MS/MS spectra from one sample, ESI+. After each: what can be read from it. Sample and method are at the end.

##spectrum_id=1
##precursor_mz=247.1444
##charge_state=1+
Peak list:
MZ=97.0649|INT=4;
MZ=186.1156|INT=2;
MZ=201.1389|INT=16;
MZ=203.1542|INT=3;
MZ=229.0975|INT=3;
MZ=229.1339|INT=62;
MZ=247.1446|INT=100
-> Composition C14H19N2O2+; not identified further. Elutes at 202 s.
Fragment ions: 97.0649: C6H9O+; 201.1389: C13H17N2+; 203.1542: C13H19N2+; 229.1339: C14H17N2O+; 247.1446: C14H19N2O2+ precursor

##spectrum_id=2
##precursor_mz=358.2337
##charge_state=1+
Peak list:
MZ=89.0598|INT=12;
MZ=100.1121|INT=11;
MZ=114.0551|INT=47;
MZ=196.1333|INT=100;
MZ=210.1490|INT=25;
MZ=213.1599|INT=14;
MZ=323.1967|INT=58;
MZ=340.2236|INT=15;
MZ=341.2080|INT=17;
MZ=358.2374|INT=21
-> Ion C17H32N3O5+, likely [M+H]+ of C17H31N3O5; structure open. Elutes at 210 s.
Fragment ions: 100.1121: C6H14N+; 114.0551: C5H8NO2+; 196.1333: C11H18NO2+; 210.1490: C12H20NO2+; 213.1599: C11H21N2O2+; 323.1967: C17H27N2O4+; 340.2236: C17H30N3O4+; 341.2080: C17H29N2O5+; 358.2374: C17H32N3O5+ precursor

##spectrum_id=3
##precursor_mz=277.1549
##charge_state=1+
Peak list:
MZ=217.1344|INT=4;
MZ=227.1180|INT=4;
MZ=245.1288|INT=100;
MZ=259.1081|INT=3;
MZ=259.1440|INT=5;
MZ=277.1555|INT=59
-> Best ion formula, uncertain: C15H21N2O3+. Elutes at 211 s.
Fragment ions: 227.1180: C14H15N2O+; 245.1288: C14H17N2O2+; 259.1440: C15H19N2O2+; 277.1555: C15H21N2O3+ precursor

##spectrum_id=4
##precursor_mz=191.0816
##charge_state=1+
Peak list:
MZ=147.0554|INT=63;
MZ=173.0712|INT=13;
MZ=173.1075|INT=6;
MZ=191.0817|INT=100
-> Composition C10H11N2O2+; not identified further. Elutes at 211 s.
Fragment ions: 147.0554: C8H7N2O+; 173.0712: C10H9N2O+; 191.0817: C10H11N2O2+ precursor

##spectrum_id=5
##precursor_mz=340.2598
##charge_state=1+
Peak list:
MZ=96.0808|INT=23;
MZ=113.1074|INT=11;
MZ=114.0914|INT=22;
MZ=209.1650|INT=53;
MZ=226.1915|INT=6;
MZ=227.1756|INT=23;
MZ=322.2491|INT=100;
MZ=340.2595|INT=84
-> Composition C18H34N3O3+; not identified further. Likely class: Lactams. Elutes at 212 s.
Fragment ions: 96.0808: C6H10N+; 113.1074: C6H13N2+; 114.0914: C6H12NO+; 209.1650: C12H21N2O+; 226.1915: C12H24N3O+; 227.1756: C12H23N2O2+; 322.2491: C18H32N3O2+; 340.2595: C18H34N3O3+ precursor

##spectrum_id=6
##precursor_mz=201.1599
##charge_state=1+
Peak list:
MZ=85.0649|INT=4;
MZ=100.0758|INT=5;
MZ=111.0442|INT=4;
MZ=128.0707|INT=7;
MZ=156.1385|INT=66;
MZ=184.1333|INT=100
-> Composition C10H21N2O2+; not identified further. Likely class: Fatty Acyls. Elutes at 215 s.
Fragment ions: 100.0758: C5H10NO+; 128.0707: C6H10NO2+; 156.1385: C9H18NO+; 184.1333: C10H18NO2+

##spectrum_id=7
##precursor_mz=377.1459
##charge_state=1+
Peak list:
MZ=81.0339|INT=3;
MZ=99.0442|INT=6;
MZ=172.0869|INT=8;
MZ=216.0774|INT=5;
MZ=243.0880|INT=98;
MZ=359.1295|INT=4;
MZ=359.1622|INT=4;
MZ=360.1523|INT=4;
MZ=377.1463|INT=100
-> Tentative: Riboflavin (C17H20N4O6, [M+H]+), Cc1cc2nc3c(O)nc(=O)nc-3n(CC(O)C(O)C(O)CO)c2cc1C, or a close isomer. (Organoheterocyclic compounds / Pteridines and derivatives). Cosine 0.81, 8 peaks. Elutes at 217 s.
Fragment ions: 81.0339: C5H5O+; 99.0442: C5H7O2+; 172.0869: C10H10N3+; 216.0774: C11H10N3O2+; 243.0880: C12H11N4O2+; 377.1463: C17H21N4O6+ precursor

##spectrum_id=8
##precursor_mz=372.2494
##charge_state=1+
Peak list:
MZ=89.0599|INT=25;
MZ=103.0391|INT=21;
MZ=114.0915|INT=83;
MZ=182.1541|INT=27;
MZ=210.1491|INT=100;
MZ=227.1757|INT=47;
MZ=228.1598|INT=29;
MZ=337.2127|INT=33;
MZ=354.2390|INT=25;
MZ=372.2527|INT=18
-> Ion C18H34N3O5+, likely [M+H]+ of C18H33N3O5; structure open. Elutes at 217 s.
Fragment ions: 103.0391: C4H7O3+; 114.0915: C6H12NO+; 182.1541: C11H20NO+; 210.1491: C12H20NO2+; 227.1757: C12H23N2O2+; 228.1598: C12H22NO3+; 337.2127: C18H29N2O4+; 354.2390: C18H32N3O4+; 372.2527: C18H34N3O5+ precursor

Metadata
Source given for the study: Ocean Environmental Samples
Mass spectrometer: Q Exactive
Study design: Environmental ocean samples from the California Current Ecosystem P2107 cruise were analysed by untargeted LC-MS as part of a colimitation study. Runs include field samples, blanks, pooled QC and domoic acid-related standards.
Method: Q Exactive
Project: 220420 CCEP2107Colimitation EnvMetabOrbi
